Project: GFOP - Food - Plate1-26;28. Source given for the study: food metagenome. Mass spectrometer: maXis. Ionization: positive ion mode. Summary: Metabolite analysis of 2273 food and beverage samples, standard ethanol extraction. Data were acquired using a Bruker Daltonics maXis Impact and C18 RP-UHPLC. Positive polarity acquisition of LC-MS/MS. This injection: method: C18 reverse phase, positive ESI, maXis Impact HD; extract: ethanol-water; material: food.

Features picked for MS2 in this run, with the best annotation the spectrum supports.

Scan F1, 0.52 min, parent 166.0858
91.054:6 [C7H7+ benzyl/tropylium]
93.070:6 [C7H9+ (*Cc1ccccc1)]
103.054:70 [C8H7+ (loss of CH5NO2)]
104.058:6
120.080:100 [C8H10N+ phenylalanine immonium]
121.083:10
Interpretation: Putatively Phenylalanine (C9H11NO2, [M+H]+): NC(Cc1ccccc1)C(=O)O

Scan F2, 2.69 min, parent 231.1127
117.059:5
118.065:7 [C8H8N+]
130.064:15
142.067:4
143.072:56 [C10H9N+•]
144.078:16
146.058:10
154.065:20 [C11H8N+ (loss of C2H7NO2)]
155.068:6
156.079:12
157.086:17
158.096:100 [C11H12N+ (loss of C2H3NO2)]
159.099:8
168.079:26
188.070:7 [C11H10NO2+ (loss of C2H5N)]
Interpretation: Neutral formula C13H14N2O2 ([M+H]+); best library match Tetrahydroharman-3-carboxylic acid, SMILES CC1NC(C(=O)O)Cc2c1[nH]c1ccccc21.

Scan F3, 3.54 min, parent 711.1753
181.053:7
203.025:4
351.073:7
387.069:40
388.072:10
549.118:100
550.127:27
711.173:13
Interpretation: Unassigned.

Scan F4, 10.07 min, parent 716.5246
239.236:6 [C16H31O+]
284.813:6
306.275:5
337.283:8
575.506:100 [C37H67O4+]
576.505:37
577.512:18
579.537:6 [C37H71O4+]
599.502:7
621.497:7
Interpretation: Fragments are those of a phosphatidylethanolamine. Mass fits PE 34:2, C39H74NO8P, as [M+H]+.

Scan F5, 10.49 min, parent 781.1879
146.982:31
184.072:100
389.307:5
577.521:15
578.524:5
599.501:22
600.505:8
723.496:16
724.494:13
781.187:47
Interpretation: No confident match or formula.

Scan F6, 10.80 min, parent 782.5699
146.981:22 [C2H5NaO4P+]
184.073:100
577.518:11
599.506:21 [C39H67O4+]
600.507:7
723.491:14 [C39H73NaO8P+ (loss of C3H9N)]
724.495:7
725.509:4 [C39H75NaO8P+ (loss of C3H7N)]
782.571:22 [C42H82NNaO8P+ precursor]
Interpretation: The ion is C42H82NNaO8P+. Class: Glycerophospholipids. Confidence 0.97.
